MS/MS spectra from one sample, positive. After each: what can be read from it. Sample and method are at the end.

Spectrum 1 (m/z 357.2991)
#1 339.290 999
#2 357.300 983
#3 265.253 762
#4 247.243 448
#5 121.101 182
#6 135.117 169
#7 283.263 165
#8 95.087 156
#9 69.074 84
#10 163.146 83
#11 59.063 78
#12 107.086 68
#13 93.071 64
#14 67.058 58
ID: [M+H]+ of MG 18:1, C21H40O4; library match, given at the level the spectrum supports. Double-bond position and branching are not determined. (monoacylglycerol). RT = 3.1 min.
Annotated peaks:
- 357.300 C21H41O4+ (precursor)
- 339.290 C21H39O3+ (loss of H2O)
- 283.263 C18H35O2+ (loss of C3H6O2)
- 265.253 C18H33O+ (loss of C3H8O3)
- 247.243 C18H31+
- 135.117 C10H15+
- 121.101 C9H13+
- 107.086 C8H11+
- 93.071 C7H9+

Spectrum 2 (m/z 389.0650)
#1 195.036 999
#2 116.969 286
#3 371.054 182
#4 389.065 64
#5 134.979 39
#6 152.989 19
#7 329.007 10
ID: No confident match or formula. RT = 3.6 min

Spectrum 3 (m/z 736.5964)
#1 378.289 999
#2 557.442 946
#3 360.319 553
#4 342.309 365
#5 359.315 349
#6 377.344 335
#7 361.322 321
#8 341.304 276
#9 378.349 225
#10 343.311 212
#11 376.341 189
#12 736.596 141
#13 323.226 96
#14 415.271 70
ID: Unassigned. RT = 3.7 min

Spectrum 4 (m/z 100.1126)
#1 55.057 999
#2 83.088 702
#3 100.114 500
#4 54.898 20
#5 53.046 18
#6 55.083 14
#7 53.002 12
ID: Not annotated. RT = 3.5 min

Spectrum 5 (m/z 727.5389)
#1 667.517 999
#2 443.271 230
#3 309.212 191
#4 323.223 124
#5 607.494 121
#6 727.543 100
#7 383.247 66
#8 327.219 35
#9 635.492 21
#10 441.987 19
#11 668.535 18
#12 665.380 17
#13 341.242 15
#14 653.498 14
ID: No annotation. RT = 3.3 min

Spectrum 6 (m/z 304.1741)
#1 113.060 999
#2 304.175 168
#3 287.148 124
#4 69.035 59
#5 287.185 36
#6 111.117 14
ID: Composition C14H26NO6+; not identified further. Class: Carboxylic acids and derivatives. Confidence 1.00. RT = 3.3 min.
Annotated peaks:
- 304.175 C14H26NO6+ (precursor)
- 287.148 C14H23O6+ (loss of NH3)
- 113.060 C6H9O2+

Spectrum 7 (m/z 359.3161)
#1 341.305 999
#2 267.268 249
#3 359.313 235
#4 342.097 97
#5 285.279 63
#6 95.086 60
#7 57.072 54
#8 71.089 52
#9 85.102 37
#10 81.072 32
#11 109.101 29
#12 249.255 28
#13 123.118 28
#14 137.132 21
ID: Level 3: C21H42O4 | [M+H]+ | MG 18:0 or isomer. The spectrum gives chain length, not branching or attachment site. Class: monoacylglycerol. RT = 3.6 min.
Annotated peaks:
- 359.313 C21H43O4+ (precursor)
- 341.305 C21H41O3+ (loss of H2O)
- 285.279 C18H37O2+ (loss of C3H6O2)
- 267.268 C18H35O+ (loss of C3H8O3)
- 137.132 C10H17+
- 123.118 C9H15+
- 109.101 C8H13+
- 95.086 C7H11+
- 85.102 C6H13+

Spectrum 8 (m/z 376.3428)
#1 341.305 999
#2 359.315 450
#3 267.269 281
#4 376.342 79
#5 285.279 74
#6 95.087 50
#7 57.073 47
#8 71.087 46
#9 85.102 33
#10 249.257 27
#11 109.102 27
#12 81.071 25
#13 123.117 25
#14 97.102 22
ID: Composition C21H46NO4+; not identified further. Confidence 1.00. Possibly an in-source product of scan 3. RT = 3.7 min.
Annotated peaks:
- 376.342 C21H46NO4+ (precursor)
- 359.315 C21H43O4+ (loss of NH3)
- 341.305 C21H41O3+ (loss of H2O + NH3)
- 285.279 C18H37O2+ (loss of C3H9NO2)
- 267.269 C18H35O+
- 95.087 C7H11+

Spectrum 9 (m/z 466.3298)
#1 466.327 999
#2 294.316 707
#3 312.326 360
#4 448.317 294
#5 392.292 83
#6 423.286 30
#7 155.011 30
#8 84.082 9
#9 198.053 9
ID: Likely formula C23H48NO6P ([M+H]+, ion C23H49NO6P+). Class: Glycerophospholipids. Confidence 0.98. RT = 3.0 min.
Annotated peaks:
- 466.327 C23H49NO6P+ (precursor)
- 448.317 C23H47NO5P+ (loss of H2O)
- 423.286 C21H44O6P+ (loss of C2H5N)
- 392.292 C20H43NO4P+ (loss of C3H6O2)
- 312.326 C20H42NO+
- 294.316 C20H40N+
- 155.011 C3H8O5P+

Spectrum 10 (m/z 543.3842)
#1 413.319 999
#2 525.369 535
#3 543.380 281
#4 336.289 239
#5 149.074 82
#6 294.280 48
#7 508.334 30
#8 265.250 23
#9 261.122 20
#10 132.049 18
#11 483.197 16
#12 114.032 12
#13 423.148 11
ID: Likely formula C29H54N2O5S ([M+H]+, ion C29H55N2O5S+). Class: Fatty Acyls. Confidence 0.95. RT = 3.4 min.
Annotated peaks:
- 543.380 C29H55N2O5S+ (precursor)
- 525.369 C29H53N2O4S+ (loss of H2O)
- 336.289 C21H38NO2+
- 294.280 C19H36NO+
- 149.074 C5H13N2OS+
Possible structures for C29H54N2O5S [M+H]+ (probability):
- CCCCCCCCC=CCCCCCCCC(=O)SCCNC(=O)CCNC(=O)C(O)C(C)(C)CO (in silico), p=17%
- other, p=83%

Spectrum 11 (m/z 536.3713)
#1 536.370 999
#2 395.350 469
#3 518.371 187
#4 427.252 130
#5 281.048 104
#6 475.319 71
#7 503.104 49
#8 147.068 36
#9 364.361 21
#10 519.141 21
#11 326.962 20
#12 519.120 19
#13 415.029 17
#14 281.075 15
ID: Lipid: LPE 22:1 (C27H54NO7P, [M+H]+). RT = 3.8 min.
Annotated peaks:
- 536.370 C27H55NO7P+ (precursor)
- 475.319 C25H48O6P+ (loss of C2H7NO)
- 395.350 C25H47O3+

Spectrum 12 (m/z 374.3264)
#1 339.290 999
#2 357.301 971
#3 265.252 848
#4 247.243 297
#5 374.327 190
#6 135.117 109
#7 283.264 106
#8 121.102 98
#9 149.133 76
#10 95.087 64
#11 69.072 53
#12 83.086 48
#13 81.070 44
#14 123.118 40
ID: [M+NH4]+ of MG 18:1, C21H40O4. Confidence 0.91. RT = 3.0 min.
Annotated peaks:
- 374.327 C21H44NO4+ (precursor)
- 357.301 C21H41O4+ (loss of NH3)
- 339.290 C21H39O3+ (loss of H2O + NH3)
- 283.264 C18H35O2+ (loss of C3H9NO2)
- 265.252 C18H33O+
- 247.243 C18H31+
- 149.133 C11H17+
- 135.117 C10H15+
- 123.118 C9H15+
- 121.102 C9H13+
- 83.086 C6H11+
- 81.070 C6H9+

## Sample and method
Source: Mus musculus
Study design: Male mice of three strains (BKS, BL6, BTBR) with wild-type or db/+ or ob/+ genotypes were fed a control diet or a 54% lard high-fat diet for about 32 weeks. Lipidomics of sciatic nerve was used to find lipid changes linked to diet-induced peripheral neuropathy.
This injection: time: 36 weeks of age; material: sciatic nerve; strain: BL6 (C57BL/6J); method: QTOF positive mode; treatment: high-fat diet (54% kcal lard); genotype: wild type
Study: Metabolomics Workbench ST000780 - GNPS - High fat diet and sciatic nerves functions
